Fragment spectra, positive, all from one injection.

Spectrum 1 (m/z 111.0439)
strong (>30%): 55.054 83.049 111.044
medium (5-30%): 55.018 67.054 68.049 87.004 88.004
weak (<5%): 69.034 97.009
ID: Composition C6H7O2+; not identified further. (p = 0.96). RT 39 s.
Peak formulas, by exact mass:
55.018 C3H3O+
55.054 C4H7+
67.054 C5H7+
69.034 C4H5O+
83.049 C5H7O+
111.044 C6H7O2+ (precursor)

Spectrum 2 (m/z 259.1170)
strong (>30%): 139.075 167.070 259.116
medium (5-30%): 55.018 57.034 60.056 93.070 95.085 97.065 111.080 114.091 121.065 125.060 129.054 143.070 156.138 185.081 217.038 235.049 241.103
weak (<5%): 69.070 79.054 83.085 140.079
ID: Composition C12H19O6+; not identified further. (p = 0.99). RT 93 s.
Peak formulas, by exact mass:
55.018 C3H3O+
57.034 C3H5O+
69.070 C5H9+
79.054 C6H7+
83.085 C6H11+
93.070 C7H9+
95.085 C7H11+
97.065 C6H9O+
111.080 C7H11O+
121.065 C8H9O+
125.060 C7H9O2+
129.054 C6H9O3+
139.075 C8H11O2+
143.070 C7H11O3+
167.070 C9H11O3+
185.081 C9H13O4+
259.116 C12H19O6+ (precursor)

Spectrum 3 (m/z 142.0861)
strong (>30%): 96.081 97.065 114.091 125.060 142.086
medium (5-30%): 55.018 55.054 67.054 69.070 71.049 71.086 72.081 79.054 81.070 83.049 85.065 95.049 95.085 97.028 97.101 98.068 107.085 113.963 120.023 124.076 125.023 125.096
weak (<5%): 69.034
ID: Composition C7H12NO2+; not identified further. (p = 1.00). RT 40 s.
Peak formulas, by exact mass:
55.018 C3H3O+
55.054 C4H7+
67.054 C5H7+
69.034 C4H5O+
69.070 C5H9+
71.049 C4H7O+
71.086 C5H11+
72.081 C4H10N+
79.054 C6H7+
81.070 C6H9+
83.049 C5H7O+
85.065 C5H9O+
95.049 C6H7O+
96.081 C6H10N+
97.028 C5H5O2+
97.065 C6H9O+
114.091 C6H12NO+
124.076 C7H10NO+
125.060 C7H9O2+
142.086 C7H12NO2+ (precursor)

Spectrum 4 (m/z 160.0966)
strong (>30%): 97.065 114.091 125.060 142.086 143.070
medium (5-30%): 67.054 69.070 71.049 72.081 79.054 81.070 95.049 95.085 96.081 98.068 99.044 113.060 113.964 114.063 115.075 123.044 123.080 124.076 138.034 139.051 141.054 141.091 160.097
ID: Composition C7H14NO3+; not identified further. (p = 1.00). RT 41 s.
Peak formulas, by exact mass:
67.054 C5H7+
69.070 C5H9+
71.049 C4H7O+
79.054 C6H7+
81.070 C6H9+
95.049 C6H7O+
97.065 C6H9O+
99.044 C5H7O2+
113.060 C6H9O2+
115.075 C6H11O2+
125.060 C7H9O2+
143.070 C7H11O3+
160.097 C7H14NO3+ (precursor)

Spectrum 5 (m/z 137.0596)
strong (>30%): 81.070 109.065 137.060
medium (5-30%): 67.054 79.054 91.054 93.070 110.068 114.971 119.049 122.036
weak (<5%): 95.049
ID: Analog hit: 4-Methylcatechol | Cc1ccc(O)c(O)c1 | [M+H]+ | delta +12.0000 | +C. Likely C8H8O2, observed as [M+H]+. The scaffold is a hypothesis. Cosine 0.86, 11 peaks. RT 58 s.
Peak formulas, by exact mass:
67.054 C5H7+
79.054 C6H7+
81.070 C6H9+
91.054 C7H7+
93.070 C7H9+
95.049 C6H7O+
109.065 C7H9O+
119.049 C8H7O+
137.060 C8H9O2+ (precursor)

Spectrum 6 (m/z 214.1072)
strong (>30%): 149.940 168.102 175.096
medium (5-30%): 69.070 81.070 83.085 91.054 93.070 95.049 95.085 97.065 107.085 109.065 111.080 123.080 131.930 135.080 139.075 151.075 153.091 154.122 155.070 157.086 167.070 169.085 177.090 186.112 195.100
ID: Composition C10H16NO4+; not identified further. (p = 1.00). RT 87 s.
Peak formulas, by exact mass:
69.070 C5H9+
81.070 C6H9+
83.085 C6H11+
91.054 C7H7+
93.070 C7H9+
95.049 C6H7O+
95.085 C7H11+
97.065 C6H9O+
107.085 C8H11+
109.065 C7H9O+
111.080 C7H11O+
123.080 C8H11O+
135.080 C9H11O+
139.075 C8H11O2+
151.075 C9H11O2+
153.091 C9H13O2+
155.070 C8H11O3+
157.086 C8H13O3+
167.070 C9H11O3+
168.102 C9H14NO2+
169.085 C9H13O3+
175.096 C8H15O4+
186.112 C9H16NO3+

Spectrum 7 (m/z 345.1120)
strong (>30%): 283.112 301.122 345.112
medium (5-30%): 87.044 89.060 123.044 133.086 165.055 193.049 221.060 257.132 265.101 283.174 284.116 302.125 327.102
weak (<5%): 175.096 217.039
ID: Precursor ion composition C22H17O4+; no structure assigned. RT 96 s.
Peak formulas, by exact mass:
87.044 C4H7O2+
123.044 C7H7O2+
165.055 C9H9O3+
193.049 C10H9O4+
221.060 C15H9O2+
257.132 C20H17+
265.101 C21H13+
283.112 C21H15O+
301.122 C21H17O2+
327.102 C22H15O3+
345.112 C22H17O4+ (precursor)

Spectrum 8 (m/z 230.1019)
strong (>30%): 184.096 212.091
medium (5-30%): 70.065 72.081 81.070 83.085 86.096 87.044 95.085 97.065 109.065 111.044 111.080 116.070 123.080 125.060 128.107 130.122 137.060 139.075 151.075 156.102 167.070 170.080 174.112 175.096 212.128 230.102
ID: C10H16NO5+; most likely C10H15NO5 as [M+H]+. No structure assigned. (p = 0.94). RT 64 s.
Peak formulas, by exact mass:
70.065 C4H8N+
72.081 C4H10N+
81.070 C6H9+
83.085 C6H11+
86.096 C5H12N+
87.044 C4H7O2+
95.085 C7H11+
97.065 C6H9O+
109.065 C7H9O+
111.044 C6H7O2+
111.080 C7H11O+
116.070 C5H10NO2+
123.080 C8H11O+
125.060 C7H9O2+
128.107 C7H14NO+
130.122 C7H16NO+
137.060 C8H9O2+
139.075 C8H11O2+
151.075 C9H11O2+
156.102 C8H14NO2+
167.070 C9H11O3+
170.080 C8H12NO3+
174.112 C8H16NO3+
175.096 C8H15O4+
184.096 C9H14NO3+
212.091 C10H14NO4+
230.102 C10H16NO5+ (precursor)
Ranked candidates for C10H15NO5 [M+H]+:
0.33 1-(4-carboxybutanoyl)pyrrolidine-2-carboxylic acid, O=C(O)CCCC(=O)N1CCCC1C(=O)O
0.04 CC(CC(=O)O)C(=O)N1CCCC1C(=O)O
0.63 other

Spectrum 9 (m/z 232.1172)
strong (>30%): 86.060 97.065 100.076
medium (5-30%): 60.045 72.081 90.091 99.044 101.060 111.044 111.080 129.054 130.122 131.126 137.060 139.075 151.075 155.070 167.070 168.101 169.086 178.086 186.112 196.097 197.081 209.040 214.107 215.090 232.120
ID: C10H18NO5+; most likely C10H17NO5 as [M+H]+. No structure assigned. (p = 0.86). RT 54 s.
Peak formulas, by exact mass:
60.045 C2H6NO+
72.081 C4H10N+
86.060 C4H8NO+
90.091 C4H12NO+
97.065 C6H9O+
99.044 C5H7O2+
100.076 C5H10NO+
101.060 C5H9O2+
111.044 C6H7O2+
111.080 C7H11O+
129.054 C6H9O3+
130.122 C7H16NO+
137.060 C8H9O2+
139.075 C8H11O2+
151.075 C9H11O2+
155.070 C8H11O3+
167.070 C9H11O3+
168.101 C9H14NO2+
169.086 C9H13O3+
178.086 C10H12NO2+
186.112 C9H16NO3+
196.097 C10H14NO3+
197.081 C10H13O4+
214.107 C10H16NO4+
215.090 C10H15O5+
232.120 C10H18NO5+ (precursor)

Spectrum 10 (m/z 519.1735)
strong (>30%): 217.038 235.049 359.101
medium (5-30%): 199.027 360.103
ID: No confident match or formula. RT 97 s.

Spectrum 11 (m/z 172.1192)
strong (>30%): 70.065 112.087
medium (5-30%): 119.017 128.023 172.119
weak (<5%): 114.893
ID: Composition C6H14N5O+; not identified further. (p = 0.98). RT 16 s.
Peak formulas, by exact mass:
70.065 C4H8N+
112.087 C5H10N3+
172.119 C6H14N5O+ (precursor)

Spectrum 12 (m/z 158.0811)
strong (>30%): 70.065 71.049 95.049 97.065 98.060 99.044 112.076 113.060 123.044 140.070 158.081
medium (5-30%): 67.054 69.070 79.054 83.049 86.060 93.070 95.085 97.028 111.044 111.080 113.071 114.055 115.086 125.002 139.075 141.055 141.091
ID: Composition C7H12NO3+; not identified further. (p = 0.99). RT 30 s.
Peak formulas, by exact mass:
67.054 C5H7+
69.070 C5H9+
70.065 C4H8N+
71.049 C4H7O+
79.054 C6H7+
83.049 C5H7O+
86.060 C4H8NO+
95.049 C6H7O+
97.028 C5H5O2+
97.065 C6H9O+
98.060 C5H8NO+
99.044 C5H7O2+
111.044 C6H7O2+
112.076 C6H10NO+
113.060 C6H9O2+
114.055 C5H8NO2+
123.044 C7H7O2+
140.070 C7H10NO2+
141.055 C7H9O3+
158.081 C7H12NO3+ (precursor)

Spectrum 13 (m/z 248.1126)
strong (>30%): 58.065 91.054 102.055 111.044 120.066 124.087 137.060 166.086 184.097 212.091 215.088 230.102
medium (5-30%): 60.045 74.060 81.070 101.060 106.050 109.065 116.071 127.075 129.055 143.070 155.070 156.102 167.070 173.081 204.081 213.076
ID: C10H18NO6+; most likely C10H17NO6 as [M+H]+. No structure assigned. (p = 0.95). RT 37 s.
Peak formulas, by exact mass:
58.065 C3H8N+
60.045 C2H6NO+
74.060 C3H8NO+
81.070 C6H9+
91.054 C7H7+
101.060 C5H9O2+
102.055 C4H8NO2+
106.050 C3H8NO3+
109.065 C7H9O+
111.044 C6H7O2+
116.071 C5H10NO2+
120.066 C4H10NO3+
127.075 C7H11O2+
129.055 C6H9O3+
137.060 C8H9O2+
143.070 C7H11O3+
155.070 C8H11O3+
156.102 C8H14NO2+
166.086 C9H12NO2+
167.070 C9H11O3+
173.081 C8H13O4+
184.097 C9H14NO3+
212.091 C10H14NO4+
213.076 C10H13O5+
230.102 C10H16NO5+
Ranked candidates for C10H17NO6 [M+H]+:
0.05 O=C(O)CCCCCC(=O)NC(CO)C(=O)O (in silico)
0.03 CC(CCC(=O)O)C(=O)NC(C(=O)O)C(C)O
0.03 CC(O)C(NC(=O)CCCCC(=O)O)C(=O)O (in silico)
0.89 other

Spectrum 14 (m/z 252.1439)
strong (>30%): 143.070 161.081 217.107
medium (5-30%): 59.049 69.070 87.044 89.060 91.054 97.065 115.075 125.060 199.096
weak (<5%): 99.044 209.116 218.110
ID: C10H22NO6+; most likely C10H18O6 as [M+NH4]+. No structure assigned. Likely class: Hydroxy acids and derivatives. (p = 0.98). RT 94 s.
Peak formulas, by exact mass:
59.049 C3H7O+
69.070 C5H9+
87.044 C4H7O2+
89.060 C4H9O2+
91.054 C7H7+
97.065 C6H9O+
99.044 C5H7O2+
115.075 C6H11O2+
125.060 C7H9O2+
143.070 C7H11O3+
161.081 C7H13O4+
199.096 C10H15O4+
217.107 C10H17O5+
Ranked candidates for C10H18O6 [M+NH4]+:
0.13 7-(2,3-dihydroxypropoxy)-7-oxoheptanoic acid, O=C(O)CCCCCC(=O)OCC(O)CO (in silico)
0.05 O=C(O)CCCCCC(=O)OC(CO)CO (in silico)
0.82 other

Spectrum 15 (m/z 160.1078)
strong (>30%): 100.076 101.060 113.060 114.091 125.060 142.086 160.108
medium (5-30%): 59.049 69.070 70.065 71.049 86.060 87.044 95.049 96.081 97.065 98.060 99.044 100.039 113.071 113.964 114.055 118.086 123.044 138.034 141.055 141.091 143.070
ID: C6H14N3O2+; most likely C6H13N3O2 as [M+H]+. No structure assigned. (p = 0.96). RT 27 s.
Peak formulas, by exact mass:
59.049 C3H7O+
69.070 C5H9+
70.065 C4H8N+
71.049 C4H7O+
86.060 C4H8NO+
87.044 C4H7O2+
98.060 C5H8NO+
99.044 C5H7O2+
100.039 C4H6NO2+
100.076 C5H10NO+
101.060 C5H9O2+
113.071 C5H9N2O+
114.055 C5H8NO2+
118.086 C5H12NO2+
160.108 C6H14N3O2+ (precursor)
Ranked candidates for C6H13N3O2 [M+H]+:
0.08 Guanidinobutyric acid methyl ester, COC(=O)CCCNC(=N)N
0.07 delta-guanidinovaleric acid, N=C(N)NCCCCC(=O)O
0.85 other

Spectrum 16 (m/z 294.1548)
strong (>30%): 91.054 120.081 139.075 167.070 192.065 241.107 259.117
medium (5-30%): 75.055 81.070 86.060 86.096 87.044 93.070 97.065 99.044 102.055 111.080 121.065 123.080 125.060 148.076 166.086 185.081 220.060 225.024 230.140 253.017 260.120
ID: Composition C12H24NO7+; not identified further. (p = 0.99). RT 72 s.
Peak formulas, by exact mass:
81.070 C6H9+
87.044 C4H7O2+
91.054 C7H7+
93.070 C7H9+
97.065 C6H9O+
99.044 C5H7O2+
111.080 C7H11O+
121.065 C8H9O+
123.080 C8H11O+
125.060 C7H9O2+
139.075 C8H11O2+
166.086 C9H12NO2+
167.070 C9H11O3+
185.081 C9H13O4+
192.065 C10H10NO3+
241.107 C12H17O5+
259.117 C12H19O6+

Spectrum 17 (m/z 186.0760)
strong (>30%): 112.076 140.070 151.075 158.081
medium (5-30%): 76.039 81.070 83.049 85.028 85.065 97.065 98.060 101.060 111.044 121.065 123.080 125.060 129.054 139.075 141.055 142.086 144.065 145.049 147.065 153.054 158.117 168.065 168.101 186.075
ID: Composition C8H12NO4+; not identified further. (p = 0.99). RT 31 s.
Peak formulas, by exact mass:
76.039 C2H6NO2+
81.070 C6H9+
83.049 C5H7O+
85.028 C4H5O2+
85.065 C5H9O+
97.065 C6H9O+
98.060 C5H8NO+
101.060 C5H9O2+
111.044 C6H7O2+
112.076 C6H10NO+
125.060 C7H9O2+
129.054 C6H9O3+
140.070 C7H10NO2+
141.055 C7H9O3+
142.086 C7H12NO2+
144.065 C6H10NO3+
145.049 C6H9O4+
147.065 C6H11O4+
158.081 C7H12NO3+
168.065 C8H10NO3+
186.075 C8H12NO4+ (precursor)

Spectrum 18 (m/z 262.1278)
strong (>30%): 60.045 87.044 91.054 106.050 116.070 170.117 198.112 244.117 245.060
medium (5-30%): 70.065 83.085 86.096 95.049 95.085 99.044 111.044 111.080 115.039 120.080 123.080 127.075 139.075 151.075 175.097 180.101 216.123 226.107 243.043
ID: C11H20NO6+; most likely C11H19NO6 as [M+H]+. No structure assigned. (p = 0.96). RT 73 s.
Peak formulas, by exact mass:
60.045 C2H6NO+
70.065 C4H8N+
83.085 C6H11+
86.096 C5H12N+
87.044 C4H7O2+
91.054 C7H7+
95.049 C6H7O+
95.085 C7H11+
99.044 C5H7O2+
106.050 C3H8NO3+
111.044 C6H7O2+
111.080 C7H11O+
115.039 C5H7O3+
116.070 C5H10NO2+
120.080 C8H10N+
123.080 C8H11O+
127.075 C7H11O2+
139.075 C8H11O2+
151.075 C9H11O2+
170.117 C9H16NO2+
175.097 C8H15O4+
180.101 C10H14NO2+
198.112 C10H16NO3+
216.123 C10H18NO4+
226.107 C11H16NO4+
244.117 C11H18NO5+
Ranked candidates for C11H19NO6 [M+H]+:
0.18 O=C(O)CCCCCCC(=O)NC(CO)C(=O)O (in silico)
0.82 other

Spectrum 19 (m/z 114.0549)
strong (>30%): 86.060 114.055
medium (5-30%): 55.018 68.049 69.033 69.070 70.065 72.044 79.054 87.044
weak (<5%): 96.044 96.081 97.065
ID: Composition C5H8NO2+; not identified further. (p = 1.00). RT 23 s.
Peak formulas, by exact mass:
55.018 C3H3O+
68.049 C4H6N+
69.033 C4H5O+
70.065 C4H8N+
72.044 C3H6NO+
86.060 C4H8NO+
87.044 C4H7O2+
96.044 C5H6NO+
114.055 C5H8NO2+ (precursor)

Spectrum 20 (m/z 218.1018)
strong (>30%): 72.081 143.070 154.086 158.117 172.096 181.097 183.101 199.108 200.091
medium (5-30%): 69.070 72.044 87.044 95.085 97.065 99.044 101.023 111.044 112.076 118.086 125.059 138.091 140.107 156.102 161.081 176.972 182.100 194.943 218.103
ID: C9H16NO5+; most likely C9H15NO5 as [M+H]+. No structure assigned. Likely class: Carboxylic acids and derivatives. (p = 1.00). RT 53 s.
Peak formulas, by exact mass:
69.070 C5H9+
72.044 C3H6NO+
72.081 C4H10N+
87.044 C4H7O2+
95.085 C7H11+
97.065 C6H9O+
99.044 C5H7O2+
101.023 C4H5O3+
111.044 C6H7O2+
112.076 C6H10NO+
118.086 C5H12NO2+
125.059 C7H9O2+
138.091 C8H12NO+
140.107 C8H14NO+
143.070 C7H11O3+
154.086 C8H12NO2+
156.102 C8H14NO2+
161.081 C7H13O4+
172.096 C8H14NO3+
200.091 C9H14NO4+
218.103 C9H16NO5+ (precursor)
Ranked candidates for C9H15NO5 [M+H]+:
0.16 O=C(O)CCCCCC(=O)NCC(=O)O (in silico)
0.05 2-(3-carboxypropanoylamino)-3-methylbutanoic acid, CC(C)C(NC(=O)CCC(=O)O)C(=O)O
0.79 other

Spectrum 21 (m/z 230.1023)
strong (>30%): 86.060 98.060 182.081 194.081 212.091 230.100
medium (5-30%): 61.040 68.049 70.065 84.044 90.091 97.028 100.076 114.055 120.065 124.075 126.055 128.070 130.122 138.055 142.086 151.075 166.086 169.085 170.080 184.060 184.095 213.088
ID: Composition C10H16NO5+; not identified further. (p = 1.00). RT 25 s.
Peak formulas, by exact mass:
68.049 C4H6N+
70.065 C4H8N+
84.044 C4H6NO+
86.060 C4H8NO+
90.091 C4H12NO+
97.028 C5H5O2+
98.060 C5H8NO+
100.076 C5H10NO+
114.055 C5H8NO2+
120.065 C4H10NO3+
124.075 C7H10NO+
126.055 C6H8NO2+
128.070 C6H10NO2+
130.122 C7H16NO+
138.055 C7H8NO2+
142.086 C7H12NO2+
151.075 C9H11O2+
166.086 C9H12NO2+
169.085 C9H13O3+
182.081 C9H12NO3+
184.060 C8H10NO4+
194.081 C10H12NO3+
212.091 C10H14NO4+
230.100 C10H16NO5+ (precursor)

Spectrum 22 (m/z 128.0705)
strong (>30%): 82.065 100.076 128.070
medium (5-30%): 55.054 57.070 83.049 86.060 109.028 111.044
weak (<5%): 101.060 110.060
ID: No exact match. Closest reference: 5-aminolevulinic acid, NCC(=O)CCC(=O)O ([M+H-H2O]+ 114.0550), shifted by +14.0157 (+CH2). Ion formula C6H10NO2+. The scaffold is a hypothesis. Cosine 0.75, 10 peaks. RT 29 s.
Peak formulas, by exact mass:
82.065 C5H8N+
83.049 C5H7O+
86.060 C4H8NO+
100.076 C5H10NO+
110.060 C6H8NO+
111.044 C6H7O2+
128.070 C6H10NO2+ (precursor)

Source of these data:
Source given for the study: built environment
Instrument: Q Exactive
Preparation in this study: Cotton swabs moistened with 50% ethanol; extracted in ethanol-water (1:1); C18 reverse phase LC, positive ESI, Q Exactive Plus; sulfadimethoxine internal standard.
Study design: Surfaces in office, research and teaching buildings were swabbed to profile the chemical makeup of the built environment. The design compares building types and surface materials, with blanks, pooled QC and standards as controls.
Sample: material: metal surface swab; setting: research building; surface location: stair_handrail; extract: 50% ethanol; method: C18 positive ESI Q Exactive Plus
Project: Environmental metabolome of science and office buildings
